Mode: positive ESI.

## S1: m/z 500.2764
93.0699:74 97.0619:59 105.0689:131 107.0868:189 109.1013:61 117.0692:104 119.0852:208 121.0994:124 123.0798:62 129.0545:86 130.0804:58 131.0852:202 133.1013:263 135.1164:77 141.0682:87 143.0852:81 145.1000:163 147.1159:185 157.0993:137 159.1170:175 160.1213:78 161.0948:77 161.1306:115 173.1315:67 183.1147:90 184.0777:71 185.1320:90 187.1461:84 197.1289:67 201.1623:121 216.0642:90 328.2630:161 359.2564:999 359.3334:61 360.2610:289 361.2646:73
Composition C25H43NO7P+; not identified further. Class: Glycerophospholipids. Estimated probability 0.99. Retention 307 s.
Fragment ions: 93.0699 = C7H9+ | 105.0689 = C8H9+ | 109.1013 = C8H13+ | 117.0692 = C9H9+ | 119.0852 = C9H11+ | 123.0798 = C8H11O+ | 129.0545 = C6H9O3+ | 131.0852 = C10H11+ | 133.1013 = C10H13+ | 135.1164 = C10H15+ | 143.0852 = C11H11+ | 145.1000 = C11H13+ | 147.1159 = C11H15+ | 159.1170 = C12H15+ | 161.0948 = C11H13O+ | 173.1315 = C13H17+ | 183.1147 = C7H20O3P+ | 185.1320 = C14H17+ | 197.1289 = C8H22O3P+ | 201.1623 = C15H21+ | 216.0642 = C12H10NO3+ | 328.2630 = C22H34NO+ | 359.2564 = C23H35O3+

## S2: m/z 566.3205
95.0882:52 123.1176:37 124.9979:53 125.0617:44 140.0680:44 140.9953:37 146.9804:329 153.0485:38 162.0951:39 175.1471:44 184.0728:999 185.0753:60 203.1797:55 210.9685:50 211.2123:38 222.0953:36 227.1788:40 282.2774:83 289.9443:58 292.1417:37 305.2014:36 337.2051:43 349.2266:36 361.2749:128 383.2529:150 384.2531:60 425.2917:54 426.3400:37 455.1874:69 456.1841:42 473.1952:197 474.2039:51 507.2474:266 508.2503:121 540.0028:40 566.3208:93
Composition C28H50NNaO7P+; not identified further. Class: Glycerophospholipids. Estimated probability 1.00. Retention 336 s.
Fragment ions: 140.0680 = C5H11NNaO2+ | 146.9804 = C2H5NaO4P+ | 175.1471 = C13H19+ | 203.1797 = C15H23+ | 227.1788 = C17H23+ | 282.2774 = C18H36NO+ | 361.2749 = C26H35N+• | 507.2474 = C25H41NaO7P+ (loss of C3H9N) | 566.3208 = C28H50NNaO7P+ precursor

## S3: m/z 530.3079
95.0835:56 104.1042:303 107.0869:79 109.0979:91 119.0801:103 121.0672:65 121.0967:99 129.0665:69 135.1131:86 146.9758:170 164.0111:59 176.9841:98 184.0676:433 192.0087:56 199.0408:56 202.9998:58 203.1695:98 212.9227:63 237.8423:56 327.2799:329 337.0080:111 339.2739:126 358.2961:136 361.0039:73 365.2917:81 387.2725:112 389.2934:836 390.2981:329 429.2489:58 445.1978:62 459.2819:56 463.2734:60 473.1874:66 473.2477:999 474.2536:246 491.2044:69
Not annotated. Retention 377 s.

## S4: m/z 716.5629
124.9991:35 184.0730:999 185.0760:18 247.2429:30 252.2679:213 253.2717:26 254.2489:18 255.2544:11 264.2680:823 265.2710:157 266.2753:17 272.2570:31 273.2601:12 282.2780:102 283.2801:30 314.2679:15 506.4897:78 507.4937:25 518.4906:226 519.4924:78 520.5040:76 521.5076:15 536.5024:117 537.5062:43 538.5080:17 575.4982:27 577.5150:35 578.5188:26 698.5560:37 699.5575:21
Level 3: C40H77NO9 | [M+H]+ | HexCer 34:1;O3 or isomer. Belongs to hexosylceramide. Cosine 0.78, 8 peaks. Retention 665 s.
Fragment ions: 252.2679 = C17H34N+ | 264.2680 = C18H34N+ | 282.2780 = C18H36NO+ | 506.4897 = C33H64NO2+ | 518.4906 = C34H64NO2+

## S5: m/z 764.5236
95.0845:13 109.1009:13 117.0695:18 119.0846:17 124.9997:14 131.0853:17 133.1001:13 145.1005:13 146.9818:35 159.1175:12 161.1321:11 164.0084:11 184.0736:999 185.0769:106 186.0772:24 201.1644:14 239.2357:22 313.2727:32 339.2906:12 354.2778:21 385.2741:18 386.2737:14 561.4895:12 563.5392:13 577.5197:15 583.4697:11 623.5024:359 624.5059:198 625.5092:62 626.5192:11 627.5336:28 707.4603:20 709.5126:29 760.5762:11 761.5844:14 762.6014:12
Composition C43H75NO8P+; not identified further. Class: Glycerophospholipids. Estimated probability 0.99. Retention 716 s.
Fragment ions: 623.5024 = C41H67O4+

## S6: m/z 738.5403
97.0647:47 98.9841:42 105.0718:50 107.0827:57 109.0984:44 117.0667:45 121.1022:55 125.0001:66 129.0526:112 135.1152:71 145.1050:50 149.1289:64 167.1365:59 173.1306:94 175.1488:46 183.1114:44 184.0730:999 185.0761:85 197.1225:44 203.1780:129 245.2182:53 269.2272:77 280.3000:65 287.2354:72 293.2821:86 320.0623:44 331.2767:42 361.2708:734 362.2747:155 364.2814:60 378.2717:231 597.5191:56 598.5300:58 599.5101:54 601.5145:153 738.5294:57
Composition C42H77NO7P+; not identified further. Estimated probability 1.00. Retention 765 s.
Fragment ions: 97.0647 = C6H9O+ | 98.9841 = H4O4P+ | 125.0001 = C2H6O4P+ | 203.1780 = C15H23+ | 280.3000 = C19H38N+ | 287.2354 = C20H31O+ | 293.2821 = C20H37O+ | 361.2708 = C23H37O3+ | 597.5191 = C40H69O3+ | 598.5300 = C36H73NO3P+ | 601.5145 = C39H69O4+

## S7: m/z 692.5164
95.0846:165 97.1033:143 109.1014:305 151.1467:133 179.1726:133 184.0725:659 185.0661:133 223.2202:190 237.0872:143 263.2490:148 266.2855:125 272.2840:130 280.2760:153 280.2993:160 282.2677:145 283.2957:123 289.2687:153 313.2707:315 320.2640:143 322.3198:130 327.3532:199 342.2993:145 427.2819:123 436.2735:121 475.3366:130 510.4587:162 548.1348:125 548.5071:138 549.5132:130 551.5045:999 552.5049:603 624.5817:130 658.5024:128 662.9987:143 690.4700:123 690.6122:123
Level 4: C37H75NO8P+. Retention 766 s.
Fragment ions: 95.0846 = C7H11+ | 109.1014 = C8H13+ | 151.1467 = C11H19+ | 237.0872 = C9H18O5P+ | 280.2993 = C19H38N+ | 342.2993 = C20H40NO3+ | 427.2819 = C20H44O7P+

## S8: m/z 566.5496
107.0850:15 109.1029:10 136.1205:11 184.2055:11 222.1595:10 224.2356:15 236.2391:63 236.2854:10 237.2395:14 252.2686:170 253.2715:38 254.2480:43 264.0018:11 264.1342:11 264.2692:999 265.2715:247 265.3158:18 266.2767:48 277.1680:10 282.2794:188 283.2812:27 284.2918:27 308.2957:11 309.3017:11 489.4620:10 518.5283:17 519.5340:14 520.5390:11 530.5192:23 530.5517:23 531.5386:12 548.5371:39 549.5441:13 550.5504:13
Level 3: Cer 18:1;O2/18:0 | C36H71NO3 | [M+H]+. Retention 795 s.
Fragment ions: 252.2686 = C17H34N+ | 254.2480 = C16H32NO+ | 282.2794 = C18H36NO+

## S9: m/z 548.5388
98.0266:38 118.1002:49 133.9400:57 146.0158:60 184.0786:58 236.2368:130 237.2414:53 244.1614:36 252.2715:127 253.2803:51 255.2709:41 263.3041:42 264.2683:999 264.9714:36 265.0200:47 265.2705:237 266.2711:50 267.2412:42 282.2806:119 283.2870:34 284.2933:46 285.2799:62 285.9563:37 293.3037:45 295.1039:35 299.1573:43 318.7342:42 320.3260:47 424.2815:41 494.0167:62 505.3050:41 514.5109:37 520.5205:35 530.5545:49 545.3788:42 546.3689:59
Level 3: Cer 18:1;O2/18:0 | C36H71NO3 | [M+H-H2O]+. Retention 796 s.
Fragment ions: 236.2368 = C16H30N+ | 264.2683 = C18H34N+ | 284.2933 = C18H38NO+

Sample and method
Source: Homo sapiens
Mass spectrometer: maXis
Method: organic extract, maXis
Material: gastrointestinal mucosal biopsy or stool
Project: Human dataset
